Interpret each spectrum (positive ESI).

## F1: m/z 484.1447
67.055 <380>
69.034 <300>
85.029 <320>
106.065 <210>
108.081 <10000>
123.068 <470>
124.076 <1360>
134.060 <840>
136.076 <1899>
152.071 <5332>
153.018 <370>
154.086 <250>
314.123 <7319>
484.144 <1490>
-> Composition C21H26NO12+; not identified further. CE 27.5.
Assigned peaks: 484.144: C21H26NO12+ (precursor) | 314.123: C14H20NO7+ | 152.071: C8H10NO2+ | 136.076: C8H10NO+ | 134.060: C8H8NO+ | 124.076: C7H10NO+ | 108.081: C7H10N+

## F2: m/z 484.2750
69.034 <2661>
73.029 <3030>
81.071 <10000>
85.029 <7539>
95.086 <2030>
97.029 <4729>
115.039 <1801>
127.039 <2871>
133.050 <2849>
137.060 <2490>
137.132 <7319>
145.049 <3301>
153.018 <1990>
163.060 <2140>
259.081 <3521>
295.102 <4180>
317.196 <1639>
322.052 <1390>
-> C21H42NO11+; most likely C21H38O11 as [M+NH4]+. No structure assigned. CE 27.5.
Assigned peaks: 317.196: C16H29O6+ | 295.102: C11H19O9+ | 259.081: C11H15O7+ | 163.060: C6H11O5+ | 153.018: C7H5O4+ | 145.049: C6H9O4+ | 137.132: C10H17+ | 137.060: C8H9O2+ | 133.050: C5H9O4+ | 127.039: C6H7O3+ | 115.039: C5H7O3+ | 97.029: C5H5O2+ | 95.086: C7H11+ | 85.029: C4H5O2+ | 81.071: C6H9+ | 73.029: C3H5O2+ | 69.034: C4H5O+

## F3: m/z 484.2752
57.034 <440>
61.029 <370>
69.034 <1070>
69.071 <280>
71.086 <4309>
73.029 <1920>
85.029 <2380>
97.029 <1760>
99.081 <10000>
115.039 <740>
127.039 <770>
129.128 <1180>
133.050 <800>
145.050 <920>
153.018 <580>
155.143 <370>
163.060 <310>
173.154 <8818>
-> C21H42NO11+; most likely C21H38O11 as [M+NH4]+. No structure assigned. Likely class: Fatty Acyls. CE 27.5.
Assigned peaks: 173.154: C10H21O2+ | 153.018: C7H5O4+ | 145.050: C6H9O4+ | 133.050: C5H9O4+ | 129.128: C8H17O+ | 127.039: C6H7O3+ | 115.039: C5H7O3+ | 99.081: C6H11O+ | 97.029: C5H5O2+ | 85.029: C4H5O2+ | 73.029: C3H5O2+ | 71.086: C5H11+ | 69.034: C4H5O+ | 57.034: C3H5O+

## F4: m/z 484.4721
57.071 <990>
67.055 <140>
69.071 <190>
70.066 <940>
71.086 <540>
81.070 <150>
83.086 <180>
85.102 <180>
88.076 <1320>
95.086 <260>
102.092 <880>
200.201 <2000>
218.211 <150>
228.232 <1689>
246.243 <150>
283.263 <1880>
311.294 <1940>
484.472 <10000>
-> Composition C30H62NO3+; not identified further. CE 27.5.
Assigned peaks: 484.472: C30H62NO3+ (precursor) | 311.294: C20H39O2+ | 283.263: C18H35O2+ | 246.243: C14H32NO2+ | 228.232: C14H30NO+ | 200.201: C12H26NO+ | 95.086: C7H11+ | 85.102: C6H13+ | 83.086: C6H11+ | 81.070: C6H9+ | 71.086: C5H11+ | 69.071: C5H9+ | 67.055: C5H7+ | 57.071: C4H9+

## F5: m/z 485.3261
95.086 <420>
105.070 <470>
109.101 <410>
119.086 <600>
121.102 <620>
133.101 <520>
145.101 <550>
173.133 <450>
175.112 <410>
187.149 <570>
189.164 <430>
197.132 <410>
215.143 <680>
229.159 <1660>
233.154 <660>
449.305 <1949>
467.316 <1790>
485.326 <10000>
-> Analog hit: Asiatic Acid | CC1CCC2(C(=O)O)CCC3(C)C(=CCC4C5(C)CC(O)C(O)C(C)(CO)C5CCC43C)C2C1C | [M+H-H2O]+ | delta +13.9793 | +O -H2. That gives C30H45O5+. The formula is firmer than the structure. CE 27.5.
Assigned peaks: 485.326: C30H45O5+ (precursor) | 467.316: C30H43O4+ | 449.305: C30H41O3+ | 233.154: C15H21O2+ | 229.159: C16H21O+ | 215.143: C15H19O+ | 189.164: C14H21+ | 187.149: C14H19+ | 175.112: C12H15O+ | 173.133: C13H17+ | 145.101: C11H13+ | 133.101: C10H13+ | 121.102: C9H13+ | 119.086: C9H11+ | 109.101: C8H13+ | 105.070: C8H9+ | 95.086: C7H11+

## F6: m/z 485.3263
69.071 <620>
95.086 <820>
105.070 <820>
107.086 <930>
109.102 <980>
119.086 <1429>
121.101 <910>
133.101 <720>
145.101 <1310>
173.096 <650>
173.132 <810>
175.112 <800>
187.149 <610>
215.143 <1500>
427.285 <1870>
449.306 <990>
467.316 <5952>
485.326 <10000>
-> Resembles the [M+H-H2O]+ spectrum of Asiatic Acid (CC1CCC2(C(=O)O)CCC3(C)C(=CCC4C5(C)CC(O)C(O)C(C)(CO)C5CCC43C)C2C1C, m/z 471.3469); the precursor differs by +O -H2. That gives C30H45O5+. The scaffold is a hypothesis. CE 27.5.
Assigned peaks: 485.326: C30H45O5+ (precursor) | 467.316: C30H43O4+ | 449.306: C30H41O3+ | 215.143: C15H19O+ | 187.149: C14H19+ | 175.112: C12H15O+ | 173.132: C13H17+ | 173.096: C12H13O+ | 145.101: C11H13+ | 133.101: C10H13+ | 121.101: C9H13+ | 119.086: C9H11+ | 109.102: C8H13+ | 107.086: C8H11+ | 105.070: C8H9+ | 95.086: C7H11+ | 69.071: C5H9+

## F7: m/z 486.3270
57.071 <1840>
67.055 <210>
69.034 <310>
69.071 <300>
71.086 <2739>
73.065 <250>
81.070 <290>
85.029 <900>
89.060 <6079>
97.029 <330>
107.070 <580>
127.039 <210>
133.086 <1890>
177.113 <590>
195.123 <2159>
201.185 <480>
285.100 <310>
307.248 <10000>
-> C22H48NO10+; most likely C22H44O10 as [M+NH4]+. No structure assigned. CE 27.5.
Assigned peaks: 307.248: C16H35O5+ | 201.185: C12H25O2+ | 195.123: C8H19O5+ | 177.113: C8H17O4+ | 133.086: C6H13O3+ | 107.070: C4H11O3+ | 89.060: C4H9O2+ | 85.029: C4H5O2+ | 71.086: C5H11+ | 57.071: C4H9+
Possible structures for C22H44O10 [M+NH4]+ (probability): CCCCCCCCOCCOCCOCCOCCOC1OC(CO)C(O)C(O)C1O (in silico), p=0.19 | none of these, p=0.81

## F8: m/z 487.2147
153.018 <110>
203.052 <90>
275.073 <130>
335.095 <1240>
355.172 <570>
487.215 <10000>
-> C21H36NaO11+; most likely C21H36O11 as [M+Na]+. No structure assigned. CE 27.5.
Assigned peaks: 487.215: C21H36NaO11+ (precursor) | 355.172: C16H28NaO7+ | 335.095: C11H20NaO10+ | 275.073: C9H16NaO8+ | 203.052: C6H12NaO6+ | 153.018: C7H5O4+

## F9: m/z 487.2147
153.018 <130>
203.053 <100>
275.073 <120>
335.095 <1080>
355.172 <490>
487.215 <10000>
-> C21H36NaO11+; most likely C21H36O11 as [M+Na]+. No structure assigned. CE 27.5.
Assigned peaks: 487.215: C21H36NaO11+ (precursor) | 355.172: C16H28NaO7+ | 335.095: C11H20NaO10+ | 275.073: C9H16NaO8+ | 203.053: C6H12NaO6+ | 153.018: C7H5O4+

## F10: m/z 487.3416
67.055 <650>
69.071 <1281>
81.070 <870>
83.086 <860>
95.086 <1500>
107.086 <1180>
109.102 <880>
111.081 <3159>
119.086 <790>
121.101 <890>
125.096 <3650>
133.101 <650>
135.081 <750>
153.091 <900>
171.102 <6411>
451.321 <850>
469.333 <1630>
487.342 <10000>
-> Composition C30H47O5+; not identified further. CE 27.5.
Assigned peaks: 487.342: C30H47O5+ (precursor) | 469.333: C30H45O4+ | 451.321: C30H43O3+ | 171.102: C9H15O3+ | 153.091: C9H13O2+ | 135.081: C9H11O+ | 133.101: C10H13+ | 125.096: C8H13O+ | 121.101: C9H13+ | 119.086: C9H11+ | 111.081: C7H11O+ | 109.102: C8H13+ | 107.086: C8H11+ | 95.086: C7H11+ | 83.086: C6H11+ | 81.070: C6H9+ | 69.071: C5H9+ | 67.055: C5H7+

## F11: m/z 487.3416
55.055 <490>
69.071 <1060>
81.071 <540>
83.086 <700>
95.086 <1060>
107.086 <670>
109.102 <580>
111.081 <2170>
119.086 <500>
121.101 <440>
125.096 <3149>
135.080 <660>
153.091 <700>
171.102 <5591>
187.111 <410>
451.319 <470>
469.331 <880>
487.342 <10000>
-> Composition C30H47O5+; not identified further. CE 27.5.
Assigned peaks: 487.342: C30H47O5+ (precursor) | 469.331: C30H45O4+ | 187.111: C13H15O+ | 171.102: C9H15O3+ | 153.091: C9H13O2+ | 135.080: C9H11O+ | 125.096: C8H13O+ | 121.101: C9H13+ | 119.086: C9H11+ | 111.081: C7H11O+ | 109.102: C8H13+ | 107.086: C8H11+ | 95.086: C7H11+ | 83.086: C6H11+ | 81.071: C6H9+ | 69.071: C5H9+ | 55.055: C4H7+

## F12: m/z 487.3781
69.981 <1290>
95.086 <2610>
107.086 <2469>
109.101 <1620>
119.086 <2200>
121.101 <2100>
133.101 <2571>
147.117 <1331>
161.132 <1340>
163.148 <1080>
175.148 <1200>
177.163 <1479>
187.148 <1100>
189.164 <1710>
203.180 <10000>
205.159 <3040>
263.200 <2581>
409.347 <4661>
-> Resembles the [M+H]+ spectrum of Maslinic acid (CC1(C)CCC2(C(=O)O)CCC3(C)C(=CCC4C5(C)CC(O)C(O)C(C)(C)C5CCC43C)C2C1, m/z 473.3625); the precursor differs by +CH2. Ion C31H51O4+, neutral C31H50O4. Most simply one more CH2 (methylated form or homolog), position undetermined. The scaffold is a hypothesis. CE 27.5.
Assigned peaks: 409.347: C29H45O+ | 263.200: C17H27O2+ | 205.159: C14H21O+ | 203.180: C15H23+ | 189.164: C14H21+ | 187.148: C14H19+ | 177.163: C13H21+ | 175.148: C13H19+ | 163.148: C12H19+ | 161.132: C12H17+ | 147.117: C11H15+ | 133.101: C10H13+ | 121.101: C9H13+ | 119.086: C9H11+ | 109.101: C8H13+ | 107.086: C8H11+ | 95.086: C7H11+

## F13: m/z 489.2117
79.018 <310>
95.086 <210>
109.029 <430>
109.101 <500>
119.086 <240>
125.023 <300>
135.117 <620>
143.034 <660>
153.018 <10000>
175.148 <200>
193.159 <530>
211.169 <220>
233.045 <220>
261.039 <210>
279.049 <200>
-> Composition C26H33O9+; not identified further. CE 27.5.
Assigned peaks: 193.159: C13H21O+ | 153.018: C7H5O4+ | 143.034: C6H7O4+ | 135.117: C10H15+ | 109.101: C8H13+ | 109.029: C6H5O2+

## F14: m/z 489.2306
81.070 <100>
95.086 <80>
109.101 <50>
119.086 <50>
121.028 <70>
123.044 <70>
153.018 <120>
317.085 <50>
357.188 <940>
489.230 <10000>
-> C21H38NaO11+; most likely C21H38O11 as [M+Na]+. No structure assigned. CE 27.5.
Assigned peaks: 489.230: C21H38NaO11+ (precursor) | 357.188: C16H30NaO7+ | 317.085: C11H18NaO9+ | 153.018: C7H5O4+ | 123.044: C7H7O2+ | 121.028: C7H5O2+ | 119.086: C9H11+ | 109.101: C8H13+ | 95.086: C7H11+ | 81.070: C6H9+

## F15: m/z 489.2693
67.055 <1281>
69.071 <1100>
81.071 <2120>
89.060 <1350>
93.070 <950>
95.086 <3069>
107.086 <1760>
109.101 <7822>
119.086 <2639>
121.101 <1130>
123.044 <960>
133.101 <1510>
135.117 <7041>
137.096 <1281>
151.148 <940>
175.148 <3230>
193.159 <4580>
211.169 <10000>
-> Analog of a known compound (CC1=CC(=O)CC(C)(C)C1CCC(C)OC1OC(COC2OCC(O)C(O)C2O)C(O)C(O)C1O); mass difference -15.9949, -O. Likely C24H40O10, observed as [M+H]+. Likely change: one oxygen fewer (a deoxy form). The link is tentative. CE 27.5.
Assigned peaks: 211.169: C13H23O2+ | 193.159: C13H21O+ | 175.148: C13H19+ | 151.148: C11H19+ | 137.096: C9H13O+ | 135.117: C10H15+ | 133.101: C10H13+ | 121.101: C9H13+ | 119.086: C9H11+ | 109.101: C8H13+ | 107.086: C8H11+ | 95.086: C7H11+ | 93.070: C7H9+ | 81.071: C6H9+ | 69.071: C5H9+ | 67.055: C5H7+

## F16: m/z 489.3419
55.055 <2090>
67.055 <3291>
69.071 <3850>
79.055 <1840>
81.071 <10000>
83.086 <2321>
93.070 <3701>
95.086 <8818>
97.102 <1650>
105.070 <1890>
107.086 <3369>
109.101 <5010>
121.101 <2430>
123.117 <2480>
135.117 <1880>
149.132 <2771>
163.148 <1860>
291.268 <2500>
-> C26H49O8+; most likely C26H48O8 as [M+H]+. No structure assigned. CE 27.5.
Assigned peaks: 291.268: C20H35O+ | 163.148: C12H19+ | 149.132: C11H17+ | 135.117: C10H15+ | 123.117: C9H15+ | 121.101: C9H13+ | 109.101: C8H13+ | 107.086: C8H11+ | 105.070: C8H9+ | 97.102: C7H13+ | 95.086: C7H11+ | 93.070: C7H9+ | 83.086: C6H11+ | 81.071: C6H9+ | 79.055: C6H7+ | 69.071: C5H9+ | 67.055: C5H7+ | 55.055: C4H7+

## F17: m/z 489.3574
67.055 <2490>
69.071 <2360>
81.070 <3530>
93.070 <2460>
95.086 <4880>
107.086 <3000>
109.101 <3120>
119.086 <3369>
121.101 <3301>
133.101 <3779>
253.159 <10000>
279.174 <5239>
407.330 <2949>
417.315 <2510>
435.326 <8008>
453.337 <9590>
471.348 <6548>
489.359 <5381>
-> Composition C30H49O5+; not identified further. CE 27.5.
Assigned peaks: 489.359: C30H49O5+ (precursor) | 471.348: C30H47O4+ | 453.337: C30H45O3+ | 435.326: C30H43O2+ | 417.315: C30H41O+ | 407.330: C29H43O+ | 253.159: C18H21O+ | 133.101: C10H13+ | 121.101: C9H13+ | 119.086: C9H11+ | 109.101: C8H13+ | 107.086: C8H11+ | 95.086: C7H11+ | 93.070: C7H9+ | 81.070: C6H9+ | 69.071: C5H9+ | 67.055: C5H7+

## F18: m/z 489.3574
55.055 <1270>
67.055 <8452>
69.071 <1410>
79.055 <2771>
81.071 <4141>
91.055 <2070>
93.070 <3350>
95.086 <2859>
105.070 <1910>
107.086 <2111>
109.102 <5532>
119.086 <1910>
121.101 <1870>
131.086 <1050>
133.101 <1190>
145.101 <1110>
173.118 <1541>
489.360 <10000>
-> Composition C30H49O5+; not identified further. CE 27.5.
Assigned peaks: 489.360: C30H49O5+ (precursor) | 173.118: C9H17O3+ | 145.101: C11H13+ | 133.101: C10H13+ | 131.086: C10H11+ | 121.101: C9H13+ | 119.086: C9H11+ | 109.102: C8H13+ | 107.086: C8H11+ | 105.070: C8H9+ | 95.086: C7H11+ | 93.070: C7H9+ | 91.055: C7H7+ | 81.071: C6H9+ | 79.055: C6H7+ | 69.071: C5H9+ | 67.055: C5H7+ | 55.055: C4H7+

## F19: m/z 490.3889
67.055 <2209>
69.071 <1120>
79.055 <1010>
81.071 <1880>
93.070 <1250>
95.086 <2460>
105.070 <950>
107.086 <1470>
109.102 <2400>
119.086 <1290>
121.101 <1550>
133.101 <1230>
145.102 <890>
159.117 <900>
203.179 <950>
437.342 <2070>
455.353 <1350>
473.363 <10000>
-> Composition C30H52NO4+; not identified further. CE 27.5.
Assigned peaks: 473.363: C30H49O4+ | 455.353: C30H47O3+ | 437.342: C30H45O2+ | 203.179: C15H23+ | 159.117: C12H15+ | 145.102: C11H13+ | 133.101: C10H13+ | 121.101: C9H13+ | 119.086: C9H11+ | 109.102: C8H13+ | 107.086: C8H11+ | 105.070: C8H9+ | 95.086: C7H11+ | 93.070: C7H9+ | 81.071: C6H9+ | 79.055: C6H7+ | 69.071: C5H9+ | 67.055: C5H7+

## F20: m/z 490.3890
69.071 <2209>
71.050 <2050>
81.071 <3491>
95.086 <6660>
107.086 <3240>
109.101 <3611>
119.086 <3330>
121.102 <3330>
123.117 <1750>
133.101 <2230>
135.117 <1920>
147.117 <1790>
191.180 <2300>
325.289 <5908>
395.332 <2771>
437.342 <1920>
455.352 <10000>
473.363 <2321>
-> Composition C30H52NO4+; not identified further. CE 27.5.
Assigned peaks: 473.363: C30H49O4+ | 455.352: C30H47O3+ | 437.342: C30H45O2+ | 395.332: C28H43O+ | 325.289: C24H37+ | 191.180: C14H23+ | 147.117: C11H15+ | 135.117: C10H15+ | 133.101: C10H13+ | 123.117: C9H15+ | 121.102: C9H13+ | 119.086: C9H11+ | 109.101: C8H13+ | 107.086: C8H11+ | 95.086: C7H11+ | 81.071: C6H9+ | 71.050: C4H7O+ | 69.071: C5H9+

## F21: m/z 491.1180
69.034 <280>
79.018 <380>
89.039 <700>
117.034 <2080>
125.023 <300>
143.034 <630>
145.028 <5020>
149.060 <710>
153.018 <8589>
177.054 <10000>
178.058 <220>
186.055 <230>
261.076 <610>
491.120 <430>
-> Composition C23H23O12+; not identified further. CE 27.5.
Assigned peaks: 491.120: C23H23O12+ (precursor) | 261.076: C14H13O5+ | 177.054: C10H9O3+ | 153.018: C7H5O4+ | 149.060: C9H9O2+ | 145.028: C9H5O2+ | 143.034: C6H7O4+ | 117.034: C8H5O+ | 89.039: C7H5+

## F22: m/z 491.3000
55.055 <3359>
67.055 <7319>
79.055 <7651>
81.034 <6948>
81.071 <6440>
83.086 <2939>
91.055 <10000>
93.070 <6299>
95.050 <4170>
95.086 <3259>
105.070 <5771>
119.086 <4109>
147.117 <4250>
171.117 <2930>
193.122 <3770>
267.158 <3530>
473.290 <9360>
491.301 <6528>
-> Composition C28H43O7+; not identified further. CE 27.5.
Assigned peaks: 491.301: C28H43O7+ (precursor) | 473.290: C28H41O6+ | 193.122: C12H17O2+ | 171.117: C13H15+ | 147.117: C11H15+ | 119.086: C9H11+ | 105.070: C8H9+ | 95.086: C7H11+ | 95.050: C6H7O+ | 93.070: C7H9+ | 91.055: C7H7+ | 83.086: C6H11+ | 81.071: C6H9+ | 81.034: C5H5O+ | 79.055: C6H7+ | 67.055: C5H7+ | 55.055: C4H7+

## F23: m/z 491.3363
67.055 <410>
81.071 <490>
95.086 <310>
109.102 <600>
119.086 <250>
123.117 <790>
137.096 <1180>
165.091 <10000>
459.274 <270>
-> Ion formula probably C29H47O6+. Likely class: Prenol lipids. CE 27.5.
Assigned peaks: 165.091: C10H13O2+ | 137.096: C9H13O+ | 123.117: C9H15+ | 109.102: C8H13+ | 81.071: C6H9+ | 67.055: C5H7+

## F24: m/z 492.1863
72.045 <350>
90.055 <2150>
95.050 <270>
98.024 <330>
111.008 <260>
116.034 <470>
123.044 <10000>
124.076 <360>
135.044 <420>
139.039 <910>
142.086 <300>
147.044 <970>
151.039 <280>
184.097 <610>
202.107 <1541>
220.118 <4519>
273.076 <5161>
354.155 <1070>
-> Ion formula probably C24H30NO10+. CE 27.5.
Assigned peaks: 354.155: C17H24NO7+ | 273.076: C15H13O5+ | 220.118: C9H18NO5+ | 202.107: C9H16NO4+ | 184.097: C9H14NO3+ | 147.044: C9H7O2+ | 139.039: C7H7O3+ | 135.044: C8H7O2+ | 123.044: C7H7O2+ | 116.034: C4H6NO3+ | 90.055: C3H8NO2+

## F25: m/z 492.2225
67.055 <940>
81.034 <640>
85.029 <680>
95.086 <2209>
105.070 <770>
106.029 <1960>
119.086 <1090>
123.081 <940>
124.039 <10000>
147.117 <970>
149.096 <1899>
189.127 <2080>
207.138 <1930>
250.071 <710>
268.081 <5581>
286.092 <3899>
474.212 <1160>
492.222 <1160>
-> Composition C25H34NO9+; not identified further. CE 27.5.
Assigned peaks: 492.222: C25H34NO9+ (precursor) | 474.212: C25H32NO8+ | 286.092: C12H16NO7+ | 268.081: C12H14NO6+ | 250.071: C12H12NO5+ | 207.138: C13H19O2+ | 189.127: C13H17O+ | 149.096: C10H13O+ | 147.117: C11H15+ | 124.039: C6H6NO2+ | 123.081: C8H11O+ | 119.086: C9H11+ | 106.029: C6H4NO+ | 105.070: C8H9+ | 95.086: C7H11+ | 85.029: C4H5O2+ | 81.034: C5H5O+ | 67.055: C5H7+

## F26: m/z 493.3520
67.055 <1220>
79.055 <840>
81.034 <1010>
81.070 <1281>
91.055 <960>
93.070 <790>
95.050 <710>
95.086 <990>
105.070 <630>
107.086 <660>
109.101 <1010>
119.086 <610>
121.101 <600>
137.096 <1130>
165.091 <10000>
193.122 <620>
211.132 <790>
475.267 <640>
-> Composition C29H49O6+; not identified further. Likely class: Prenol lipids. CE 27.5.
Assigned peaks: 193.122: C12H17O2+ | 165.091: C10H13O2+ | 137.096: C9H13O+ | 121.101: C9H13+ | 119.086: C9H11+ | 109.101: C8H13+ | 107.086: C8H11+ | 105.070: C8H9+ | 95.086: C7H11+ | 95.050: C6H7O+ | 93.070: C7H9+ | 91.055: C7H7+ | 81.070: C6H9+ | 81.034: C5H5O+ | 79.055: C6H7+ | 67.055: C5H7+

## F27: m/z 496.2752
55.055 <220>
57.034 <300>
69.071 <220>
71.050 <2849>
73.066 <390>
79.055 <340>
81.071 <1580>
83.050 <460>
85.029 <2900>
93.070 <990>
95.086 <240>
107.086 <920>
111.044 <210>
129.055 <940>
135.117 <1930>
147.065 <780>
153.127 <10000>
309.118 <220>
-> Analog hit: 2-(hydroxymethyl)-6-(6-hydroxy-6-methyl-3-propan-2-ylcyclohex-3-en-1-yl)oxyoxane-3,4,5-triol | CC(C)C1=CCC(C)(O)C(OC2OC(CO)C(O)C(O)C2O)C1 | [M+NH4]+ | delta +146.0579 | +C6H10O4. That gives C22H38O11 ([M+NH4]+). The link is tentative. CE 27.5.
Assigned peaks: 309.118: C12H21O9+ | 153.127: C10H17O+ | 135.117: C10H15+ | 107.086: C8H11+ | 95.086: C7H11+ | 93.070: C7H9+ | 85.029: C4H5O2+ | 81.071: C6H9+ | 79.055: C6H7+ | 69.071: C5H9+ | 55.055: C4H7+

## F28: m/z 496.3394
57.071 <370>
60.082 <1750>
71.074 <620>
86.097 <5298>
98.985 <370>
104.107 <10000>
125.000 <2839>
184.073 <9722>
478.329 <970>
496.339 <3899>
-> Level 3: LPC 16:0 | C24H50NO7P | [M+H]+. The spectrum gives chain length, not branching or attachment site. CE 27.5.
Assigned peaks: 496.339: C24H51NO7P+ (precursor) | 478.329: C24H49NO6P+ | 184.073: C5H15NO4P+ | 125.000: C2H6O4P+ | 104.107: C5H14NO+ | 86.097: C5H12N+ | 60.082: C3H10N+

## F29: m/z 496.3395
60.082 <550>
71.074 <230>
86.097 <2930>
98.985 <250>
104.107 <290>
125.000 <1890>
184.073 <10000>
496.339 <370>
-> [M+H]+ of LPC 16:0, C24H50NO7P (rule-based lipid annotation). The spectrum gives chain length, not branching or attachment site. CE 27.5.
Assigned peaks: 496.339: C24H51NO7P+ (precursor) | 184.073: C5H15NO4P+ | 125.000: C2H6O4P+ | 86.097: C5H12N+ | 60.082: C3H10N+

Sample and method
Species named by the depositors: Vernicia fordii
Instrument: Q Exactive
Dataset: Reference metabolome of Vernicia fordii, several tissues, redundant spectra removed
